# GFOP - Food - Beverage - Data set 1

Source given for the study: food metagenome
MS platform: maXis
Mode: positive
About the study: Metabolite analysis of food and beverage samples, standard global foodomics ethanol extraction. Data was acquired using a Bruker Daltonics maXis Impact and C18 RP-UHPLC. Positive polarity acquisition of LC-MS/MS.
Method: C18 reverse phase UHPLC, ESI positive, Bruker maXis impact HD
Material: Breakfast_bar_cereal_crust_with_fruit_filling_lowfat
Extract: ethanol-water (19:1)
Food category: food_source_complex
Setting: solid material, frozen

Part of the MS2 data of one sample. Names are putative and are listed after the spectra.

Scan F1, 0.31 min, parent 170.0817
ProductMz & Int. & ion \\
106.0659 & 52 & C7H8N+ (loss of CH2O2 + H2O) \\
123.0685 & 26 &  \\
124.0766 & 102 & C7H10NO+ (loss of CH2O2) \\
134.0604 & 1000 & C8H8NO+ (loss of 2 H2O) \\
135.0636 & 92 &  \\
152.0710 & 217 & C8H10NO2+ (loss of H2O) \\
153.0742 & 22 &  \\
Scan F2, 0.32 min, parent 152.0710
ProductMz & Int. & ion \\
77.0398 & 41 & C6H5+ (loss of C2H5NO2) \\
79.0560 & 38 &  \\
80.0510 & 244 &  \\
81.0391 & 42 &  \\
81.0577 & 60 &  \\
94.0651 & 118 & C6H8N+ (loss of C2H2O2) \\
95.0511 & 41 &  \\
106.0661 & 196 & C7H8N+ (loss of CH2O2) \\
107.0603 & 36 &  \\
107.0736 & 38 &  \\
108.0458 & 62 & C6H6NO+ (loss of C2H4O) \\
109.0533 & 812 & C6H7NO+• \\
110.0568 & 52 &  \\
122.0599 & 82 & C7H8NO+ (loss of CH2O) \\
123.0683 & 84 &  \\
124.0731 & 111 &  \\
134.0609 & 1000 & C8H8NO+ (loss of H2O) \\
135.0635 & 102 &  \\
150.0595 & 38 &  \\
152.0694 & 174 &  \\
Scan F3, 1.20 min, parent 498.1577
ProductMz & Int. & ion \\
174.0525 & 49 & C8H9NNaO2+ \\
347.0958 & 188 & C12H20NaO10+ (loss of C8H9NO2) \\
348.0993 & 45 &  \\
498.1596 & 1000 & C20H29NNaO12+ precursor \\
Scan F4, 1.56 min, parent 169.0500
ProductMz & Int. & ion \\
81.0354 & 923 &  \\
95.0499 & 119 & C6H7O+ (loss of C2H2O3) \\
108.0223 & 155 &  \\
109.0287 & 929 & C6H5O2+ (loss of C2H4O2) \\
110.0326 & 40 &  \\
126.0315 & 1000 & C6H6O3+• \\
127.0357 & 97 &  \\
141.0529 & 42 &  \\
Scan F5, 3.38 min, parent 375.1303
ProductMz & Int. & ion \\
85.0301 & 31 &  \\
97.0296 & 59 & C5H5O2+ \\
159.0919 & 31 &  \\
172.0884 & 256 & C10H10N3+ \\
173.0929 & 38 &  \\
198.0646 & 57 &  \\
200.0839 & 99 &  \\
214.0984 & 111 & C12H12N3O+ (loss of C5H7NO5) \\
216.0772 & 121 & C11H10N3O2+ (loss of C6H9NO4) \\
218.0923 & 21 &  \\
242.0931 & 54 & C13H12N3O2+ (loss of C4H7NO4) \\
243.0888 & 1000 & C12H11N4O2+ (loss of C5H8O4) \\
244.0907 & 132 &  \\
260.1010 & 41 &  \\
285.0982 & 300 & C14H13N4O3+ (loss of C3H6O3) \\
286.1041 & 48 &  \\
297.0955 & 27 &  \\
315.1113 & 26 &  \\
339.1099 & 52 & C17H15N4O4+ (loss of 2 H2O) \\
345.1208 & 21 &  \\
357.1203 & 157 & C17H17N4O5+ (loss of H2O) \\
375.1302 & 260 & C17H19N4O6+ precursor \\
Scan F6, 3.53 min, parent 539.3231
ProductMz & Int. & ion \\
112.1129 & 159 & C7H14N+ \\
129.1395 & 290 & C7H17N2+ \\
147.0445 & 366 & C9H7O2+ \\
151.0753 & 59 & C9H11O2+ \\
155.1220 & 81 &  \\
191.0703 & 469 & C11H11O3+ \\
192.0742 & 62 &  \\
204.1029 & 94 & C12H14NO2+ \\
214.1912 & 33 &  \\
229.2066 & 68 &  \\
247.1470 & 79 &  \\
248.1291 & 214 & C14H18NO3+ \\
249.1315 & 46 &  \\
275.1750 & 113 &  \\
276.1786 & 53 &  \\
301.1569 & 40 & C17H21N2O3+ \\
319.2011 & 351 &  \\
320.2097 & 53 & C18H28N2O3+• \\
349.2609 & 36 & C19H33N4O2+ (loss of C11H10O3) \\
360.2271 & 48 &  \\
375.2404 & 280 & C20H31N4O3+ (loss of C10H12O2) \\
376.2461 & 62 &  \\
376.2809 & 42 &  \\
378.1510 & 33 &  \\
393.2862 & 240 & C21H37N4O3+ (loss of C9H6O2) \\
394.2933 & 62 &  \\
465.2356 & 41 &  \\
539.3237 & 1000 & C30H43N4O5+ precursor \\
Scan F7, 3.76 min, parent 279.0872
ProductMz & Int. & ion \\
124.0509 & 90 &  \\
137.0620 & 92 &  \\
145.0287 & 260 & C9H5O2+ (loss of C5H10O4) \\
146.0348 & 82 &  \\
149.0607 & 174 & C9H9O2+ (loss of C5H6O4) \\
151.0407 & 86 &  \\
160.0520 & 74 &  \\
161.0606 & 891 & C10H9O2+ (loss of C4H6O4) \\
162.0657 & 100 &  \\
173.0604 & 105 & C11H9O2+ (loss of C3H6O4) \\
177.0551 & 348 & C10H9O3+ (loss of C4H6O3) \\
187.0759 & 176 & C12H11O2+ (loss of C2H4O4) \\
190.0617 & 92 &  \\
200.0450 & 77 &  \\
201.0543 & 96 &  \\
205.0494 & 139 &  \\
215.0698 & 172 &  \\
217.0496 & 135 & C12H9O4+ (loss of C2H6O2) \\
218.0580 & 117 & C12H10O4+• \\
229.0510 & 117 & C13H9O4+ (loss of CH6O2) \\
233.0455 & 472 & C12H9O5+ (loss of C2H6O) \\
234.0521 & 275 &  \\
246.0530 & 201 & C13H10O5+• \\
248.0685 & 982 & C13H12O5+• \\
249.0738 & 145 &  \\
261.0758 & 675 & C14H13O5+ (loss of H2O) \\
262.0788 & 125 &  \\
279.0867 & 1000 & C14H15O6+ precursor \\
Scan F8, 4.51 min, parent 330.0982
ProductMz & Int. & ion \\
117.0341 & 229 & C8H5O+ \\
131.0004 & 33 &  \\
145.0290 & 641 & C9H5O2+ (loss of C8H11NO4) \\
146.0307 & 35 &  \\
149.0134 & 48 &  \\
149.0609 & 154 & C9H9O2+ (loss of C8H7NO4) \\
177.0553 & 1000 & C10H9O3+ (loss of C7H7NO3) \\
178.0550 & 55 &  \\
Scan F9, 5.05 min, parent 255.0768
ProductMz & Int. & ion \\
128.0617 & 34 &  \\
131.0033 & 61 &  \\
149.0122 & 28 &  \\
154.0656 & 239 & C11H8N+ (loss of C3H3NO3) \\
155.0719 & 31 &  \\
181.0764 & 1000 & C12H9N2+ (loss of C2H2O3) \\
182.0766 & 111 &  \\
209.0708 & 469 &  \\
227.0828 & 739 & C13H11N2O2+ (loss of CO) \\
228.0839 & 137 &  \\
255.0800 & 26 & C14H11N2O3+ precursor \\
Scan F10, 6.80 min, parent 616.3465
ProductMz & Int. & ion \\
104.1087 & 38 &  \\
106.0655 & 40 & C7H8N+ \\
122.0618 & 97 &  \\
134.0610 & 62 & C8H8NO+ \\
140.0718 & 97 & C7H10NO2+ \\
152.0690 & 121 &  \\
170.0812 & 62 & C8H12NO3+ \\
188.0915 & 593 &  \\
206.1047 & 93 &  \\
220.0383 & 109 & C7H11NO5P+ \\
294.0755 & 43 & C10H17NO7P+ \\
313.2748 & 1000 & C19H37O3+ \\
314.2767 & 198 &  \\
331.9519 & 40 &  \\
393.9643 & 69 &  \\
413.9747 & 74 &  \\
455.9893 & 42 &  \\
457.9820 & 38 &  \\
475.9976 & 45 &  \\
477.9877 & 102 &  \\
514.2929 & 106 &  \\
515.2934 & 48 &  \\
532.3049 & 456 & C26H47NO8P+ (loss of CH8O4) \\
533.3121 & 102 & C23H50O11P+ (loss of C4H5NO) \\
540.0071 & 196 &  \\
558.0174 & 99 &  \\
562.3142 & 65 &  \\
580.3242 & 50 &  \\
Scan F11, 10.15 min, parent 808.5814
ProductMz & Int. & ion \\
86.0969 & 66 &  \\
146.9829 & 400 & C2H5NaO4P+ \\
184.0745 & 1000 &  \\
185.0788 & 34 &  \\
467.2573 & 50 &  \\
603.5334 & 164 & C37H72NaO4+ \\
604.5419 & 84 &  \\
623.4974 & 35 &  \\
625.5164 & 357 &  \\
626.5175 & 118 &  \\
627.5366 & 43 &  \\
749.5055 & 290 &  \\
750.5121 & 204 &  \\
751.5180 & 68 &  \\
806.5577 & 33 &  \\
808.5794 & 526 & C44H84NNaO8P+ precursor \\
Scan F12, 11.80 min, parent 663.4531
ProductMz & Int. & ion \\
311.2986 & 21 &  \\
363.1681 & 37 &  \\
383.1377 & 95 &  \\
439.2019 & 271 &  \\
440.2076 & 65 &  \\
495.2658 & 1000 & C30H40O4P+ (loss of C12H24) \\
496.2696 & 268 &  \\
497.2759 & 59 &  \\
551.3290 & 678 & C34H48O4P+ (loss of C8H16) \\
552.3322 & 237 &  \\
553.3322 & 36 &  \\
607.3903 & 462 &  \\
608.3917 & 154 &  \\
609.3972 & 33 &  \\
663.4574 & 112 & C42H64O4P+ precursor \\

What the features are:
F1 (170.0817): [M+H]+ of pyridoxine (C8H11NO3); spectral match. Cc1ncc(CO)c(CO)c1O. Belongs to Organoheterocyclic compounds / Pyridines and derivatives.
F2 (152.0710): The ion is C8H10NO2+.
F3 (498.1577): Likely formula C20H29NO12 ([M+Na]+, ion C20H29NNaO12+).
Chance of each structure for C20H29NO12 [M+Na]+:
- 14% NC(=O)C(OC1OC(COC2OC(CO)C(O)C(O)C2O)C(O)C(O)C1O)c1ccccc1
- 10% CC(=O)Nc1ccc(OC2OC(COC3OC(CO)C(O)C(O)C3O)C(O)C(O)C2O)cc1 (in silico)
- 76% other
F4 (169.0500): Likely formula C8H8O4 ([M+H]+, ion C8H9O4+). Likely class: Phenols.
F5 (375.1303): Likely formula C17H18N4O6 ([M+H]+, ion C17H19N4O6+). Likely class: Pteridines and derivatives.
Chance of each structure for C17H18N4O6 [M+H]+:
- 27% Cc1cc2nc3c(=O)[nH]c(=O)nc-3n(CC(O)C(O)C(=O)CO)c2cc1C
- 6% Cc1cc2nc3c(=O)[nH]c(=O)nc-3n(CC3OC(O)C(O)C3O)c2cc1C
- 67% other
F6 (539.3231): Likely formula C30H42N4O5 ([M+H]+, ion C30H43N4O5+). (p = 0.99).
Chance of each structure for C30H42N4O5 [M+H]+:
- 13% COc1ccc(C=CC(=O)N2CCCCNCCCNC(c3ccc(O)cc3)CC(=O)NCCC2)cc1OC (in silico)
- 87% other
F7 (279.0872): Likely formula C14H14O6 ([M+H]+, ion C14H15O6+). (p = 0.92)
F8 (330.0982): The ion is C17H16NO6+. Likely class: Cinnamic acids and derivatives. (p = 1.00)
F9 (255.0768): Likely formula C14H10N2O3 ([M+H]+, ion C14H11N2O3+).
Chance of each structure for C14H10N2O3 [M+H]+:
- 15% 9H-Pyrido(3,4-b)indole-3-carboxylic acid, 1-acetyl-, CC(=O)c1nc(C(=O)O)cc2c1[nH]c1ccccc12
- 10% O=C(O)c1cc2c([nH]c3ccccc32)c(C=CO)n1 (in silico)
- 75% other
F10 (616.3465): Likely formula C27H54NO12P ([M+H]+, ion C27H55NO12P+). Likely class: Glycerophospholipids.
Chance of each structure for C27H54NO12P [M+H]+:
- 41% CCCCCCCCCCCCCCCC(=O)OCC(O)COP(=O)(O)OCCNCC1(O)OCC(O)C(O)C1O
- 13% CCCCCCCCCCCCCCCC(=O)OC(CO)COP(=O)(O)OCCNCC1(O)OCC(O)C(O)C1O
- 46% other
F11 (808.5814): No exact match. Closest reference: PC 36:1 ([M+Na]+ 810.5983), shifted by -2.0157 (-H2). Formula C44H84NO8P, [M+Na]+. Most simply two fewer hydrogens (one more ring or double bond), position undetermined. Treat the relationship as a lead only.
F12 (663.4531): Ion formula probably C42H64O4P+. This ion alone may not settle the call.
